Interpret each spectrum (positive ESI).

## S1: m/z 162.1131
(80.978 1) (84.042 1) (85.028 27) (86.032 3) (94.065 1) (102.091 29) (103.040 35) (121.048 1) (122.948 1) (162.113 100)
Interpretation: Composition C7H16NO3+; not identified further. RT = 20 s.
Peak assignments: 162.113: precursor; 103.040: C4H7O3+ (C3H9N lost); 102.091: C5H12NO+ (C2H4O2 lost); 85.028: C4H5O2+ (C3H11NO lost)

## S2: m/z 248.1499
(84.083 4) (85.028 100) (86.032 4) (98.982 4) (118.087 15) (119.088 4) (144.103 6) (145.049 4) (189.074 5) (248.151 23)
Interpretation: Level 3: CAR 4:0;O | C11H21NO5 | [M+H]+. RT = 23 s.
Peak assignments: 248.151: precursor; 189.074: C8H13O5+ (C3H9N lost); 144.103: C7H14NO2+ (C4H8O3 lost); 118.087: C5H12NO2+ (C6H10O3 lost); 85.028: C4H5O2+ (C7H17NO3 lost)

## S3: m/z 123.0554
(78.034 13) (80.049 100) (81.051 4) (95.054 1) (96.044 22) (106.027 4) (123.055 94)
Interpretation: Composition C6H7N2O+; not identified further. Likely class: Pyridines and derivatives. RT = 24 s.
Peak assignments: 123.055: precursor; 96.044: C5H6NO+ (HCN lost); 80.049: C5H6N+ (HNCO lost); 78.034: C5H4N+ (CH3NO lost)

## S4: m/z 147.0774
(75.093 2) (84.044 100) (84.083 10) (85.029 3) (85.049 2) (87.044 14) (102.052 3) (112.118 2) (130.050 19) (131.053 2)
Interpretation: Neutral formula C5H10N2O3 ([M+H]+); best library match Glutamine, SMILES NC(CCC(=N)O)C(=O)O. Class: Organic acids and derivatives / Carboxylic acids and derivatives. RT = 25 s.
Peak assignments: 130.050: C5H8NO3+ (NH3 lost); 85.029: C4H5O2+ (CH6N2O lost); 84.044: C4H6NO+ (CH5NO2 lost)

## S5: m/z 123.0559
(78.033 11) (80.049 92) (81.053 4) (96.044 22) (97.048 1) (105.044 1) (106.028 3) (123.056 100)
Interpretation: Composition C6H7N2O+; not identified further. Likely class: Pyridines and derivatives. RT = 26 s.
Peak assignments: 123.056: precursor; 96.044: C5H6NO+ (HCN lost); 80.049: C5H6N+ (HNCO lost); 78.033: C5H4N+ (CH3NO lost)

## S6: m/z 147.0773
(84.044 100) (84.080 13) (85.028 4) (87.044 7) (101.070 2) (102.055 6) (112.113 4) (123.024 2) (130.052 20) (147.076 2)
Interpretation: Level 2: Glutamine | C5H10N2O3 | [M+H]+ | N=C(O)CCC(N)C(=O)O. (Organic acids and derivatives > Carboxylic acids and derivatives). RT = 26 s.
Peak assignments: 147.076: precursor; 130.052: C5H8NO3+ (NH3 lost); 102.055: C4H8NO2+ (CH3NO lost); 101.070: C4H9N2O+ (CH2O2 lost); 85.028: C4H5O2+ (CH6N2O lost); 84.044: C4H6NO+ (CH5NO2 lost)

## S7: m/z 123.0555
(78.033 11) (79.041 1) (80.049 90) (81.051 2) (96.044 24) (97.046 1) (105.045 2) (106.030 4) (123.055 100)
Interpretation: Composition C6H7N2O+; not identified further. Likely class: Pyridines and derivatives. RT = 27 s.
Peak assignments: 123.055: precursor; 96.044: C5H6NO+ (HCN lost); 80.049: C5H6N+ (HNCO lost); 78.033: C5H4N+ (CH3NO lost)

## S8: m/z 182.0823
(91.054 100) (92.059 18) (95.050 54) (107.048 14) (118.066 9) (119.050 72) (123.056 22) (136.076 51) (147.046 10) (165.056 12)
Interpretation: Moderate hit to Tyrosine, NC(Cc1ccc(O)cc1)C(=O)O; C9H11NO3 as [M+H]+. The formula is firmer than the structure. The isomer 3-Hydroxyphenylalanine (NC(Cc1cccc(O)c1)C(=O)O) fits about as well. Belongs to Organic acids and derivatives / Carboxylic acids and derivatives. RT = 27 s.
Peak assignments: 165.056: C9H9O3+ (NH3 lost); 136.076: C8H10NO+ (CH2O2 lost); 119.050: C8H7O+ (CH5NO2 lost); 118.066: C8H8N+ (CH2O2 + H2O lost); 107.048: C7H7O+ (C2H5NO2 lost); 95.050: C6H7O+ (C3H5NO2 lost); 91.054: C7H7+ (C2H5NO3 lost)

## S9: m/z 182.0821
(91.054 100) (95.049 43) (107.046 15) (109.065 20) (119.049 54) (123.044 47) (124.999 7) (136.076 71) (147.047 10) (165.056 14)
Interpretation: Neutral formula C9H11NO3 ([M+H]+); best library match Tyrosine, SMILES NC(Cc1ccc(O)cc1)C(=O)O. Class: Organic acids and derivatives > Carboxylic acids and derivatives. RT = 30 s.
Peak assignments: 165.056: C9H9O3+ (NH3 lost); 136.076: C8H10NO+ tyrosine immonium; 123.044: C7H7O2+ (C2H5NO lost); 119.049: C8H7O+ (CH5NO2 lost); 109.065: C7H9O+ (*Cc1ccc(O)cc1); 95.049: C6H7O+ (*c1ccc(O)cc1); 91.054: C7H7+ benzyl/tropylium

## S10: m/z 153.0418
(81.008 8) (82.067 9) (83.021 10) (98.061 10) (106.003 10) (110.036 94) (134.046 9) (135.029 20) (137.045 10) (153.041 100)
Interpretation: Likely formula C5H4N4O2 ([M+H]+, ion C5H5N4O2+). RT = 32 s.
Structure candidates for C5H4N4O2 [M+H]+, most likely first: Oxypurinol, O=c1nc2[nH][nH]cc-2c(=O)[nH]1 6%; 3-hydroxy-7H-purin-6-one, O=c1ncn(O)c2nc[nH]c12 5%; other 89%
Peak assignments: 153.041: precursor; 135.029: C5H3N4O+ (H2O lost); 110.036: C4H4N3O+ (HNCO lost); 106.003: C4N3O+ (CH5NO lost); 81.008: C3HN2O+ (C2H4N2O lost)

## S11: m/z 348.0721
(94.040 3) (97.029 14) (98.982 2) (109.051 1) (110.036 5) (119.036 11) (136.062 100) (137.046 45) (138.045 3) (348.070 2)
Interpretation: Level 2: adenosine 5'-monophosphate | C10H14N5O7P | [M+H]+ | Nc1ncnc2c1ncn2C1OC(COP(=O)(O)O)C(O)C1O. Class: Nucleosides, nucleotides, and analogues > Purine nucleotides. RT = 35 s.
Peak assignments: 348.070: precursor; 97.029: C5H5O2+

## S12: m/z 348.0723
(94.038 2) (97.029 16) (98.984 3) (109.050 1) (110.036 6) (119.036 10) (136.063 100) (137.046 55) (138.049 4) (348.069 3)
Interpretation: Level 2: adenosine 5'-monophosphate | C10H14N5O7P | [M+H]+ | n1cn(C2OC(COP(=O)(O)O)C(O)C2O)c2ncnc(N)c12. Class: Purine nucleotides. RT = 36 s.
Peak assignments: 348.069: precursor; 98.984: H4O4P+; 97.029: C5H5O2+

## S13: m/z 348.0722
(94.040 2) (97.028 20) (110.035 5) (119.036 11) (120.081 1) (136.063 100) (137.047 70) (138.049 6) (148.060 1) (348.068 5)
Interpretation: Neutral formula C10H14N5O7P ([M+H]+); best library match adenosine 5'-monophosphate, SMILES Nc1ncnc2c1ncn2C1OC(COP(=O)(O)O)C(O)C1O. Compound class: Nucleosides, nucleotides, and analogues / Purine nucleotides. RT = 37 s.
Peak assignments: 348.068: precursor; 97.028: C5H5O2+

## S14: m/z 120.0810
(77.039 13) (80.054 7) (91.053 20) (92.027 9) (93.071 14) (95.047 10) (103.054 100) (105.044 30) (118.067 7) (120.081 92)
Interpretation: Composition C8H10N+; not identified further. RT = 38 s.
Peak assignments: 120.081: precursor; 103.054: C8H7+ (NH3 lost); 93.071: C7H9+ (HCN lost); 91.053: C7H7+ (CH3N lost); 77.039: C6H5+ (C2H5N lost)

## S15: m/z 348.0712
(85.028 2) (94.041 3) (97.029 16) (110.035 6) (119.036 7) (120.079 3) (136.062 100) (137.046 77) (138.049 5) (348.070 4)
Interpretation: [M+H]+, C10H14N5O7P, Nc1ncnc2c1ncn2C1OC(COP(=O)(O)O)C(O)C1O, adenosine 5'-monophosphate [level 2]. (Nucleosides, nucleotides, and analogues > Purine nucleotides). RT = 38 s.
Peak assignments: 348.070: precursor; 97.029: C5H5O2+

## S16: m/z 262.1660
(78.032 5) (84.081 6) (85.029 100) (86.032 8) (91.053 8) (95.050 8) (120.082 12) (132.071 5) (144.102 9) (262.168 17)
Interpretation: [M+H]+ of CAR 5:0;O, C12H23NO5 (rule-based lipid annotation). RT = 40 s.
Peak assignments: 262.168: precursor; 144.102: C7H14NO2+ (C5H10O3 lost); 120.082: C8H10N+ (C4H14O5 lost); 95.050: C6H7O+ (C6H17NO4 lost); 91.053: C7H7+ (C5H17NO5 lost); 85.029: C4H5O2+ (C8H19NO3 lost); 84.081: C5H10N+ (C7H14O5 lost)

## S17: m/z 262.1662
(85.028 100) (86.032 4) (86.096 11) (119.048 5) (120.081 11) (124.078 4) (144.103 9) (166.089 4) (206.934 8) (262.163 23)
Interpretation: Lipid: CAR 5:0;O (C12H23NO5, [M+H]+). RT = 41 s.
Peak assignments: 262.163: precursor; 144.103: C7H14NO2+ (C5H10O3 lost); 120.081: C8H10N+ (C4H14O5 lost); 119.048: C8H7O+ (C4H17NO4 lost); 86.096: C5H12N+ (C7H12O5 lost); 85.028: C4H5O2+ (C8H19NO3 lost)

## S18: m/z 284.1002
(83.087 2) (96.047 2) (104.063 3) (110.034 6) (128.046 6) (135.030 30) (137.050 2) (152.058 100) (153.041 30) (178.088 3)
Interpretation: Likely formula C10H13N5O5 ([M+H]+, ion C10H14N5O5+). Likely class: Purine nucleosides. RT = 45 s.
Structure candidates for C10H13N5O5 [M+H]+, most likely first: Guanosine, Nc1nc2c(ncn2C2OC(CO)C(O)C2O)c(=O)[nH]1 42%; other 58%
Peak assignments: 153.041: C5H5N4O2+ (C5H9NO3 lost); 152.058: C5H6N5O+ (C5H8O4 lost); 128.046: C4H6N3O2+ (C6H8N2O3 lost); 110.034: C4H4N3O+ (C6H10N2O4 lost)

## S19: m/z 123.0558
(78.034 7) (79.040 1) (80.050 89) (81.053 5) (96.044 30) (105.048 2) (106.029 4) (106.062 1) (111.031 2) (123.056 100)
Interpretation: C6H6N2O, seen as [M+H]+; assigned to Nicotinamide, NC(=O)c1cccnc1. Likely class: Pyridines and derivatives. RT = 63 s.
Structure candidates for C6H6N2O [M+H]+, most likely first: Nicotinamide, NC(=O)c1cccnc1 91%; other 9%
Peak assignments: 123.056: precursor; 106.029: C6H4NO+ (NH3 lost); 96.044: C5H6NO+ (HCN lost); 80.050: C5H6N+ (HNCO lost); 78.034: C5H4N+ (CH3NO lost)

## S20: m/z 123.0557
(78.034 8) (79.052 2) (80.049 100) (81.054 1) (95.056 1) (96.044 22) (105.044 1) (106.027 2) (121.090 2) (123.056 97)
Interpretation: C6H6N2O, seen as [M+H]+; assigned to Nicotinamide, NC(=O)c1cccnc1. Likely class: Pyridines and derivatives. RT = 65 s.
Structure candidates for C6H6N2O [M+H]+, most likely first: Nicotinamide, NC(=O)c1cccnc1 90%; other 10%
Peak assignments: 123.056: precursor; 96.044: C5H6NO+ (HCN lost); 80.049: C5H6N+ (HNCO lost); 78.034: C5H4N+ (CH3NO lost)

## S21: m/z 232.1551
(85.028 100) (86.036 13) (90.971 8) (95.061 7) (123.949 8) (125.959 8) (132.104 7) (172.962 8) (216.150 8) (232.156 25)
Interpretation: Composition C11H22NO4+; not identified further. RT = 65 s.
Peak assignments: 232.156: precursor; 132.104: C6H14NO2+ (C5H8O2 lost); 85.028: C4H5O2+ (C7H17NO2 lost)

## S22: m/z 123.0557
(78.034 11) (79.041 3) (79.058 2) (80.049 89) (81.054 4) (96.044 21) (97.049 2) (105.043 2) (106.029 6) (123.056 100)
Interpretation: C6H6N2O, seen as [M+H]+; assigned to Nicotinamide, NC(=O)c1cccnc1. Likely class: Pyridines and derivatives. RT = 66 s.
Structure candidates for C6H6N2O [M+H]+, most likely first: Nicotinamide, NC(=O)c1cccnc1 91%; other 9%
Peak assignments: 123.056: precursor; 106.029: C6H4NO+ (NH3 lost); 96.044: C5H6NO+ (HCN lost); 80.049: C5H6N+ (HNCO lost); 78.034: C5H4N+ (CH3NO lost)

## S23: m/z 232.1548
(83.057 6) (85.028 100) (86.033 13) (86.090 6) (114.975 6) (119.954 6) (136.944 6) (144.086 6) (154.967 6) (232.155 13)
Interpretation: Composition C11H22NO4+; not identified further. RT = 68 s.
Peak assignments: 232.155: precursor; 85.028: C4H5O2+ (C7H17NO2 lost)

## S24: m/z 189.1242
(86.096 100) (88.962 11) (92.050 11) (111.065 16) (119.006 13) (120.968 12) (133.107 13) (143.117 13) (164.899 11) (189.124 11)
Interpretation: Likely formula C8H16N2O3 ([M+H]+, ion C8H17N2O3+). Likely class: Carboxylic acids and derivatives. RT = 77 s.
Structure candidates for C8H16N2O3 [M+H]+, most likely first: Gly-Leu, CC(C)CC(NC(=O)CN)C(=O)O 30%; other 70%
Peak assignments: 189.124: precursor; 143.117: C7H15N2O+ (CH2O2 lost); 92.050: C6H6N+ (C2H11NO3 lost); 86.096: C5H12N+ (C3H5NO3 lost)

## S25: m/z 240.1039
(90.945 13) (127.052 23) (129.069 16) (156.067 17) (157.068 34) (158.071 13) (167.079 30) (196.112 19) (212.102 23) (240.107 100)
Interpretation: Not annotated. RT = 78 s

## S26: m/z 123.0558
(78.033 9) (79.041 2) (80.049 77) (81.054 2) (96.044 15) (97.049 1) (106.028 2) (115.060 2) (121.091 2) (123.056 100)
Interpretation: C6H6N2O, seen as [M+H]+; assigned to Nicotinamide, NC(=O)c1cccnc1. Likely class: Pyridines and derivatives. RT = 80 s.
Structure candidates for C6H6N2O [M+H]+, most likely first: Nicotinamide, NC(=O)c1cccnc1 90%; other 10%
Peak assignments: 123.056: precursor; 96.044: C5H6NO+ (HCN lost); 80.049: C5H6N+ (HNCO lost); 78.033: C5H4N+ (CH3NO lost)

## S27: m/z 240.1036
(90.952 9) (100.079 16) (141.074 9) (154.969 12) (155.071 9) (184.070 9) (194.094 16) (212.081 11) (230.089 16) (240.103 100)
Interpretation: Unassigned. RT = 82 s

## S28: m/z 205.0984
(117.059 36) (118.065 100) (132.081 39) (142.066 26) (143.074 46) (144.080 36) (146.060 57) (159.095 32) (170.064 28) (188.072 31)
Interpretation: Formula C11H12N2O2, ion [M+H]+. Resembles Tryptophan (c1(CC(N)C(=O)O)c[nH]c2ccccc12) but not peak for peak; possibly an isomer. Compound class: Organoheterocyclic compounds / Indoles and derivatives. RT = 83 s.
Peak assignments: 188.072: C11H10NO2+ (NH3 lost); 146.060: C9H8NO+ (C2H5NO lost); 144.080: C10H10N+ (CH3NO2 lost); 142.066: C10H8N+ (CH5NO2 lost); 132.081: C9H10N+ (C2H3NO2 lost); 118.065: C8H8N+ (C3H5NO2 lost)

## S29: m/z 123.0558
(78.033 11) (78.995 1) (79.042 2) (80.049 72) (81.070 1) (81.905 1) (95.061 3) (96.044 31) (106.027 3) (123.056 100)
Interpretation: [M+H]+ of Nicotinamide (C6H6N2O); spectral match. N=C(O)c1cccnc1 Could also be Isonicotinamide (NC(=O)c1ccncc1). Class: Organoheterocyclic compounds / Pyridines and derivatives. RT = 85 s.
Peak assignments: 123.056: precursor; 106.027: C6H4NO+ (NH3 lost); 96.044: C5H6NO+ (HCN lost); 80.049: C5H6N+ (HNCO lost); 78.033: C5H4N+ (CH3NO lost)

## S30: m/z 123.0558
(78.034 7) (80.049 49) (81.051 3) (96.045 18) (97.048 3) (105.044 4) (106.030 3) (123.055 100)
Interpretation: C6H6N2O, seen as [M+H]+; assigned to Nicotinamide, NC(=O)c1cccnc1. Likely class: Pyridines and derivatives. RT = 89 s.
Structure candidates for C6H6N2O [M+H]+, most likely first: Nicotinamide, NC(=O)c1cccnc1 91%; other 9%
Peak assignments: 123.055: precursor; 106.030: C6H4NO+ (NH3 lost); 105.044: C6H5N2+ (H2O lost); 96.045: C5H6NO+ (HCN lost); 80.049: C5H6N+ (HNCO lost); 78.034: C5H4N+ (CH3NO lost)

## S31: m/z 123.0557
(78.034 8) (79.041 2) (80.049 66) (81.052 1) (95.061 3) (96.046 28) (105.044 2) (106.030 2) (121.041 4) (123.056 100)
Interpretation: Nicotinamide, C6H6N2O, [M+H]+, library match (level 2). SMILES N=C(O)c1cccnc1 The isomer Isonicotinamide (NC(=O)c1ccncc1) fits about as well. Class: Organoheterocyclic compounds > Pyridines and derivatives. RT = 91 s.
Peak assignments: 123.056: precursor; 106.030: C6H4NO+ (NH3 lost); 96.046: C5H6NO+ (HCN lost); 80.049: C5H6N+ (HNCO lost); 78.034: C5H4N+ (CH3NO lost)

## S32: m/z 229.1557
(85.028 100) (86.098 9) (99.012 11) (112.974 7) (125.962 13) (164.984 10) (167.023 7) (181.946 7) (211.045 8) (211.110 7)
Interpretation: Unassigned. RT = 98 s

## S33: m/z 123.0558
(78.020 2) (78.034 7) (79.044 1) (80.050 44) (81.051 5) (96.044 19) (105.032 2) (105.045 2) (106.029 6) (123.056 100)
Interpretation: C6H6N2O, seen as [M+H]+; assigned to Nicotinamide, NC(=O)c1cccnc1. Likely class: Pyridines and derivatives. RT = 98 s.
Structure candidates for C6H6N2O [M+H]+, most likely first: Nicotinamide, NC(=O)c1cccnc1 90%; other 10%
Peak assignments: 123.056: precursor; 106.029: C6H4NO+ (NH3 lost); 105.045: C6H5N2+ (H2O lost); 96.044: C5H6NO+ (HCN lost); 80.050: C5H6N+ (HNCO lost); 78.034: C5H4N+ (CH3NO lost)

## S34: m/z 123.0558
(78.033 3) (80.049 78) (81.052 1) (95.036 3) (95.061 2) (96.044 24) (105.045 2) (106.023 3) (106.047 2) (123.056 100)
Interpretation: Putatively Nicotinamide (C6H6N2O, [M+H]+): N=C(O)c1cccnc1 The isomer Isonicotinamide (NC(=O)c1ccncc1) fits about as well. Compound class: Organoheterocyclic compounds / Pyridines and derivatives. RT = 101 s.
Peak assignments: 123.056: precursor; 96.044: C5H6NO+ (HCN lost); 80.049: C5H6N+ (HNCO lost); 78.033: C5H4N+ (CH3NO lost)

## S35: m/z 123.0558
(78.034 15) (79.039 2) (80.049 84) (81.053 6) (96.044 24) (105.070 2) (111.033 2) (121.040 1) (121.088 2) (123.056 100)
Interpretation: C6H6N2O, seen as [M+H]+; assigned to Nicotinamide, NC(=O)c1cccnc1. Likely class: Pyridines and derivatives. RT = 102 s.
Structure candidates for C6H6N2O [M+H]+, most likely first: Nicotinamide, NC(=O)c1cccnc1 91%; other 9%
Peak assignments: 123.056: precursor; 96.044: C5H6NO+ (HCN lost); 80.049: C5H6N+ (HNCO lost); 78.034: C5H4N+ (CH3NO lost)

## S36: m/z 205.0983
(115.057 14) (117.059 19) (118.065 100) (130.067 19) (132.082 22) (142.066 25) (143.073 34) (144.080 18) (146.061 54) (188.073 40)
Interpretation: Composition C11H13N2O2+; not identified further. Likely class: Indoles and derivatives. RT = 107 s.
Structure candidates for C11H12N2O2 [M+H]+, most likely first: Tryptophan, NC(Cc1c[nH]c2ccccc12)C(=O)O 23%; other 77%
Peak assignments: 188.073: C11H10NO2+ (NH3 lost); 146.061: C9H8NO+ (C2H5NO lost); 144.080: C10H10N+ (CH3NO2 lost); 142.066: C10H8N+ (CH5NO2 lost); 132.082: C9H10N+ (C2H3NO2 lost); 130.067: C9H8N+ (C2H5NO2 lost); 118.065: C8H8N+ (C3H5NO2 lost)

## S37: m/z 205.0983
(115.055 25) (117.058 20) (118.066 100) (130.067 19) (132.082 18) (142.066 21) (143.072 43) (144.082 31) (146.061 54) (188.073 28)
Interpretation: Tryptophan, C11H12N2O2, [M+H]+, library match (level 2). SMILES NC(Cc1c[nH]c2ccccc12)C(=O)O. Belongs to Organoheterocyclic compounds > Indoles and derivatives. RT = 108 s.
Peak assignments: 146.061: C9H8NO+ (C2H5NO lost); 144.082: C10H10N+ (CH3NO2 lost); 142.066: C10H8N+ (CH5NO2 lost); 132.082: C9H10N+ (*Cc1c[nH]c2ccccc12); 118.066: C8H8N+ (*c1c[nH]c2ccccc12); 115.055: C9H7+ (C2H6N2O2 lost)

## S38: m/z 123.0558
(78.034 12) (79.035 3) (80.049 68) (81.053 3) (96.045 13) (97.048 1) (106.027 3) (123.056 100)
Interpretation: C6H6N2O, seen as [M+H]+; assigned to Nicotinamide, NC(=O)c1cccnc1. Likely class: Pyridines and derivatives. RT = 109 s.
Structure candidates for C6H6N2O [M+H]+, most likely first: Nicotinamide, NC(=O)c1cccnc1 91%; other 9%
Peak assignments: 123.056: precursor; 106.027: C6H4NO+ (NH3 lost); 96.045: C5H6NO+ (HCN lost); 80.049: C5H6N+ (HNCO lost); 78.034: C5H4N+ (CH3NO lost)

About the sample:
Organism or sample type: Mus musculus
Acquired on: maXis
Sample metadata: material: heart tissue; health: chronic Trypanosoma cruzi infection (Chagas disease)
Dataset: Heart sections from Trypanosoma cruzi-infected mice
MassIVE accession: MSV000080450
